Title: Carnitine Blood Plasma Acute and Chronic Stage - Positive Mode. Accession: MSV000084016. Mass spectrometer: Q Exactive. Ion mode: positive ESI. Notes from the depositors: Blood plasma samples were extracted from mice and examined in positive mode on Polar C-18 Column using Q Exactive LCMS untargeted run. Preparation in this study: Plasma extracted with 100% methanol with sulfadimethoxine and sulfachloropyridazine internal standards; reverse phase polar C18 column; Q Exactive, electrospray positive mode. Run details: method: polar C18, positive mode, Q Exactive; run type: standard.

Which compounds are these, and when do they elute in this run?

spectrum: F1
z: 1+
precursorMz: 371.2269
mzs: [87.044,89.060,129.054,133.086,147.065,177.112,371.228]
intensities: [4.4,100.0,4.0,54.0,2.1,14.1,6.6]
C16H34O9, seen as [M+H]+; assigned to Octaethylene glycol, OCCOCCOCCOCCOCCOCCOCCOCCO. Class: Organooxygen compounds. Estimated probability 0.92. Elutes at 2.99 min.
Ranked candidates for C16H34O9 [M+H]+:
- Octaethylene glycol, OCCOCCOCCOCCOCCOCCOCCOCCO, p=0.92
- none of these, p=0.08
Peak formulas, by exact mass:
- 87.044 C4H7O2+
- 89.060 C4H9O2+
- 129.054 C6H9O3+
- 133.086 C6H13O3+
- 177.112 C8H17O4+
- 371.228 C16H35O9+ precursor

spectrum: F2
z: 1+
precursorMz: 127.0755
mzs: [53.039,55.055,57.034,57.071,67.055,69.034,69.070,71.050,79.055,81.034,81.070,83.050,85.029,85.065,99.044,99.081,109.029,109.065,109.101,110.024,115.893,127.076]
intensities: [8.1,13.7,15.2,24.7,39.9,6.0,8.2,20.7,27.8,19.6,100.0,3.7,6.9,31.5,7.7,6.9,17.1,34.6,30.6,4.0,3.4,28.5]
The ion is C7H11O2+. Estimated probability 1.00. Elutes at 0.18 min.
Peak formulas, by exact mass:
- 53.039 C4H5+
- 55.055 C4H7+
- 57.034 C3H5O+
- 57.071 C4H9+
- 67.055 C5H7+
- 69.034 C4H5O+
- 69.070 C5H9+
- 71.050 C4H7O+
- 79.055 C6H7+
- 81.034 C5H5O+
- 81.070 C6H9+
- 85.029 C4H5O2+
- 85.065 C5H9O+
- 99.044 C5H7O2+
- 99.081 C6H11O+
- 109.065 C7H9O+
- 127.076 C7H11O2+ precursor

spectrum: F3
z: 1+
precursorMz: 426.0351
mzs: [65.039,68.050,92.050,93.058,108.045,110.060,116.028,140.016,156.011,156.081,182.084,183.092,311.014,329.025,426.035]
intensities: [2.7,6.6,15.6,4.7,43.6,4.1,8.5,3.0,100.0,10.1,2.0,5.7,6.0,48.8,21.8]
Likely formula C15H15N5O4S3 ([M+H]+, ion C15H16N5O4S3+). Class: Benzene and substituted derivatives. Estimated probability 1.00. Elutes at 4.28 min.
Ranked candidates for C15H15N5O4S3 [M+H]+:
- Cc1nnc(NS(=O)(=O)c2ccc(NS(=O)(=O)c3ccc(N)cc3)cc2)s1 (in silico), p=0.22
- none of these, p=0.78
Peak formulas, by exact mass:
- 68.050 C4H6N+
- 92.050 C6H6N+
- 108.045 C6H6NO+
- 110.060 C6H8NO+
- 116.028 C3H6N3S+
- 156.011 C6H6NO2S+
- 156.081 C11H10N+
- 329.025 C10H11N5O4S2+•
- 426.035 C15H16N5O4S3+ precursor

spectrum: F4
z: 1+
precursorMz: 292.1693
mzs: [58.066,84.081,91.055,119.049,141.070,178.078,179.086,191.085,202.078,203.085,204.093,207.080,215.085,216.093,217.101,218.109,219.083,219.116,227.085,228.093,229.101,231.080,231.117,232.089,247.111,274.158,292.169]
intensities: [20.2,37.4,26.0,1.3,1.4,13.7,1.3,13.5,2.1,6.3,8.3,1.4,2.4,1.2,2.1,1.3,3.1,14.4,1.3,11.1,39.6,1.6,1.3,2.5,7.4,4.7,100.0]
Likely formula C20H21NO ([M+H]+, ion C20H22NO+). Class: Dibenzocycloheptenes. Estimated probability 0.92. Elutes at 4.16 min.
Ranked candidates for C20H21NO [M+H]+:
- CN(C)CCC=C1c2ccccc2C2OC2c2ccccc21, p=0.24
- CN(C)CCC=C1c2ccccc2CC(=O)c2ccccc21 (in silico), p=0.14
- none of these, p=0.62
Peak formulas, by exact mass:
- 58.066 C3H8N+
- 84.081 C5H10N+
- 91.055 C7H7+
- 178.078 C14H10+•
- 191.085 C15H11+
- 203.085 C16H11+
- 204.093 C16H12+•
- 215.085 C17H11+
- 217.101 C17H13+
- 219.116 C17H15+
- 228.093 C18H12+•
- 229.101 C18H13+
- 247.111 C18H15O+
- 292.169 C20H22NO+ precursor

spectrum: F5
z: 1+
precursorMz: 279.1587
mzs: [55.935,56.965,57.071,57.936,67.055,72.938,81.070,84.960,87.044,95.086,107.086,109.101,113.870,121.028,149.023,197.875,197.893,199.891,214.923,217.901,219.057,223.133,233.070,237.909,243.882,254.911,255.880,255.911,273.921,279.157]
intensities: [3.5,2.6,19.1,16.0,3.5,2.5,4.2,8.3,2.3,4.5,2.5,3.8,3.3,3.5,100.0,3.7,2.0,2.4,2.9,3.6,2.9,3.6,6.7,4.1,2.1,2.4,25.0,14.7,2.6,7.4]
Likely formula C16H22O4 ([M+H]+, ion C16H23O4+). Class: Benzene and substituted derivatives. Estimated probability 0.90. Elutes at 0.65 min.
Ranked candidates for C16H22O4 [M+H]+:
- Dibutyl phthalate, CCCCOC(=O)c1ccccc1C(=O)OCCCC, p=0.26
- O=C1CCC2(CC1)OOC1(O2)C2CC3CC(C2)CC1C3, p=0.21
- Diisobutyl phthalate, CC(C)COC(=O)c1ccccc1C(=O)OCC(C)C, p=0.11
- Butyl isobutyl phthalate, CCCCOC(=O)c1ccccc1C(=O)OCC(C)C, p=0.04
- none of these, p=0.38
Peak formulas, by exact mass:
- 57.071 C4H9+
- 81.070 C6H9+
- 95.086 C7H11+
- 149.023 C8H5O3+
- 279.157 C16H23O4+ precursor

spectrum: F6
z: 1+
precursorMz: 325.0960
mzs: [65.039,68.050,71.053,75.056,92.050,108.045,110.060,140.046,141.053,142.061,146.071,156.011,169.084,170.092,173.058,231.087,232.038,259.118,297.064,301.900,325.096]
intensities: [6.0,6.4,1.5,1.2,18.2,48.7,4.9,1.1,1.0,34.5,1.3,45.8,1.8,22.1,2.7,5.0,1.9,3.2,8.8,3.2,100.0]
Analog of sulfacytine (CCn1ccc(NS(=O)(=O)c2ccc(N)cc2)nc1=O); mass difference +30.0106, +CH2O. So [M+H]+ of C13H16N4O4S. The scaffold is a hypothesis. Elutes at 4.71 min.
Peak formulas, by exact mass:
- 65.039 C5H5+
- 68.050 C4H6N+
- 92.050 C6H6N+
- 108.045 C6H6NO+
- 110.060 C6H8NO+
- 142.061 C5H8N3O2+
- 156.011 C6H6NO2S+
- 170.092 C7H12N3O2+
- 325.096 C13H17N4O4S+ precursor

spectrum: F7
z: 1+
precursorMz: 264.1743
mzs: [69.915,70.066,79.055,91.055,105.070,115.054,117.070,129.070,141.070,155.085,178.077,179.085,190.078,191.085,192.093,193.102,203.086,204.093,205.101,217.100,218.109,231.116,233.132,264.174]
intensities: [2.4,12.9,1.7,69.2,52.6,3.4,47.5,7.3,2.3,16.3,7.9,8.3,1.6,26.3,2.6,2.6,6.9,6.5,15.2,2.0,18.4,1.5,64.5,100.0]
Nortriptyline, C19H21N, [M+H]+, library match (level 2). SMILES CNCCC=C1c2ccccc2CCc2ccccc21 A positional isomer or stereoisomer could give the same spectrum. Elutes at 4.71 min.
Peak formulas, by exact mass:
- 70.066 C4H8N+
- 79.055 C6H7+
- 91.055 C7H7+ benzyl/tropylium
- 105.070 C8H9+
- 115.054 C9H7+
- 117.070 C9H9+
- 129.070 C10H9+
- 141.070 C11H9+
- 155.085 C12H11+
- 178.077 C14H10+•
- 179.085 C14H11+
- 191.085 C15H11+
- 193.102 C15H13+
- 205.101 C16H13+
- 218.109 C17H14+•
- 233.132 C18H17+
- 264.174 C19H22N+ precursor

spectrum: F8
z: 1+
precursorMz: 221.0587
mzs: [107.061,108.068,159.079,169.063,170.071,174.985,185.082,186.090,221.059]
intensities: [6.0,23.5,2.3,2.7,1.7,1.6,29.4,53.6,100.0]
Likely formula C10H9ClN4 ([M+H]+, ion C10H10ClN4+). Estimated probability 0.98. Elutes at 3.46 min.
Ranked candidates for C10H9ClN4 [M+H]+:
- 4-N-(6-chloropyridazin-3-yl)benzene-1,4-diamine, Nc1ccc(Nc2ccc(Cl)nn2)cc1, p=0.18
- 4-N-(5-chloropyrimidin-2-yl)benzene-1,4-diamine, Nc1ccc(Nc2ncc(Cl)cn2)cc1, p=0.04
- Nc1ccc(Nc2nccc(Cl)n2)cc1 (in silico), p=0.03
- none of these, p=0.75
Peak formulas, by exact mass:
- 107.061 C6H7N2+
- 108.068 C6H8N2+•
- 185.082 C10H9N4+
- 186.090 C10H10N4+•
- 221.059 C10H10ClN4+ precursor

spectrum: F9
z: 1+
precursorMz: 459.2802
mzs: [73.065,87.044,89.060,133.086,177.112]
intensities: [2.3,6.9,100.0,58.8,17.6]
C20H42O11, seen as [M+H]+; assigned to decaethylene glycol, OCCOCCOCCOCCOCCOCCOCCOCCOCCOCCO. Class: Organooxygen compounds. Estimated probability 0.92. Elutes at 3.27 min.
Ranked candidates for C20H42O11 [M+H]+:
- decaethylene glycol, OCCOCCOCCOCCOCCOCCOCCOCCOCCOCCO, p=0.92
- none of these, p=0.08
Peak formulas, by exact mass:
- 87.044 C4H7O2+
- 89.060 C4H9O2+
- 133.086 C6H13O3+
- 177.112 C8H17O4+

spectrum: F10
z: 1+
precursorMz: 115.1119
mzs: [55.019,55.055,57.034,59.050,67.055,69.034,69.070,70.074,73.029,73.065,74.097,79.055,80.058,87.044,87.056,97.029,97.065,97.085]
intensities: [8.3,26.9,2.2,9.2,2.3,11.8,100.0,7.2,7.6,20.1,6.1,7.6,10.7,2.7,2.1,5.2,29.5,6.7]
Likely formula C7H14O ([M+H]+, ion C7H15O+). Class: Organooxygen compounds. Estimated probability 0.92. Elutes at 0.19 min.
Peak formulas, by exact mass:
- 55.055 C4H7+
- 59.050 C3H7O+
- 69.070 C5H9+
- 73.065 C4H9O+

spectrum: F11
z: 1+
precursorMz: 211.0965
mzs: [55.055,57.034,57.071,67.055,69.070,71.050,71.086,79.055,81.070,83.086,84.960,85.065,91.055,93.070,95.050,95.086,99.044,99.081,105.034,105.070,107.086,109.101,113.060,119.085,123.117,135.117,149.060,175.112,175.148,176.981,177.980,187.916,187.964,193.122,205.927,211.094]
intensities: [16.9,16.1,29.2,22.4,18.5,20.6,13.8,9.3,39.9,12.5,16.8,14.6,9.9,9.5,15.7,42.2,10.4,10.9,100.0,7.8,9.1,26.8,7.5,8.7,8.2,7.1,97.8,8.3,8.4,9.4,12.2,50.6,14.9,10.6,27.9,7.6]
Likely formula C11H14O4 ([M+H]+, ion C11H15O4+). Class: Benzene and substituted derivatives. Estimated probability 0.99. Elutes at 1.17 min.
Ranked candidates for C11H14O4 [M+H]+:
- 2-(2-Hydroxyethoxy)ethyl benzoate, O=C(OCCOCCO)c1ccccc1, p=0.30
- none of these, p=0.70
Peak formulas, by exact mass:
- 55.055 C4H7+
- 57.034 C3H5O+
- 57.071 C4H9+
- 67.055 C5H7+
- 69.070 C5H9+
- 71.050 C4H7O+
- 71.086 C5H11+
- 79.055 C6H7+
- 81.070 C6H9+
- 83.086 C6H11+
- 85.065 C5H9O+
- 91.055 C7H7+
- 93.070 C7H9+
- 95.050 C6H7O+
- 95.086 C7H11+
- 99.044 C5H7O2+
- 99.081 C6H11O+
- 105.034 C7H5O+
- 105.070 C8H9+
- 107.086 C8H11+
- 109.101 C8H13+
- 113.060 C6H9O2+
- 119.085 C9H11+
- 123.117 C9H15+
- 149.060 C9H9O2+

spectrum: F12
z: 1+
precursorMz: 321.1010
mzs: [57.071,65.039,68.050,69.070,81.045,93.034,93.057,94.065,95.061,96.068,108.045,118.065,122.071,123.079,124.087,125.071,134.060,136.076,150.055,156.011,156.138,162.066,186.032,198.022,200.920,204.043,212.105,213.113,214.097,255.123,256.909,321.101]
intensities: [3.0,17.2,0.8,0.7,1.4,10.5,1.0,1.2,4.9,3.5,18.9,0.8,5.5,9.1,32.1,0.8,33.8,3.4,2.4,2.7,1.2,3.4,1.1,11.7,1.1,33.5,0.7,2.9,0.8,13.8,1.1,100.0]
[M+H]+, C14H16N4O3S, S(=O)(=O)(Nc1nc(C)cc(C)n1)c1ccc(NC(C)=O)cc1, N4-Acetylsulfamethazine [level 2]. Elutes at 3.24 min.
Peak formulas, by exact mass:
- 65.039 C5H5+
- 68.050 C4H6N+
- 81.045 C4H5N2+
- 93.034 C6H5O+
- 94.065 C6H8N+
- 95.061 C5H7N2+
- 108.045 C6H6NO+
- 118.065 C8H8N+
- 122.071 C6H8N3+
- 123.079 C6H9N3+•
- 124.087 C6H10N3+
- 125.071 C6H9N2O+
- 134.060 C8H8NO+
- 136.076 C8H10NO+
- 150.055 C8H8NO2+
- 156.011 C6H6NO2S+
- 162.066 C8H8N3O+
- 198.022 C8H8NO3S+
- 204.043 C6H10N3O3S+
- 213.113 C12H13N4+
- 214.097 C12H12N3O+
- 255.123 C14H15N4O+
- 321.101 C14H17N4O3S+ precursor

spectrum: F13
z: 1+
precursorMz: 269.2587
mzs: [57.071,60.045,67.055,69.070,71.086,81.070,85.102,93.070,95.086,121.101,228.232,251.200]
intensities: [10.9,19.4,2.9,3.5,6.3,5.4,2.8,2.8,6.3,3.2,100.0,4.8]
The ion is C16H33N2O+. This ion alone may not settle the call. Estimated probability 0.97. Elutes at 4.52 min.
Peak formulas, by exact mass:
- 57.071 C4H9+
- 60.045 C2H6NO+
- 71.086 C5H11+
- 81.070 C6H9+
- 95.086 C7H11+
- 228.232 C14H30NO+

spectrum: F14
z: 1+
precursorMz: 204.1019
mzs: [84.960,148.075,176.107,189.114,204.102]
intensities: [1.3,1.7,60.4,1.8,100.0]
The ion is C12H14NO2+. Estimated probability 0.99. Elutes at 1.44 min.
Peak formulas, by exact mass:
- 176.107 C11H14NO+
- 204.102 C12H14NO2+ precursor

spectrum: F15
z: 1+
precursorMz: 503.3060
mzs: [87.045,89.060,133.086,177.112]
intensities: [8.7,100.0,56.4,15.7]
C22H46O12, seen as [M+H]+; assigned to undecaethylene glycol, OCCOCCOCCOCCOCCOCCOCCOCCOCCOCCOCCO. Class: Organooxygen compounds. Estimated probability 0.95. Elutes at 3.38 min.
Ranked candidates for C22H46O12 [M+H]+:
- undecaethylene glycol, OCCOCCOCCOCCOCCOCCOCCOCCOCCOCCOCCO, p=0.95
- none of these, p=0.05
Peak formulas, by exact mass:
- 87.045 C4H7O2+
- 89.060 C4H9O2+
- 133.086 C6H13O3+
- 177.112 C8H17O4+
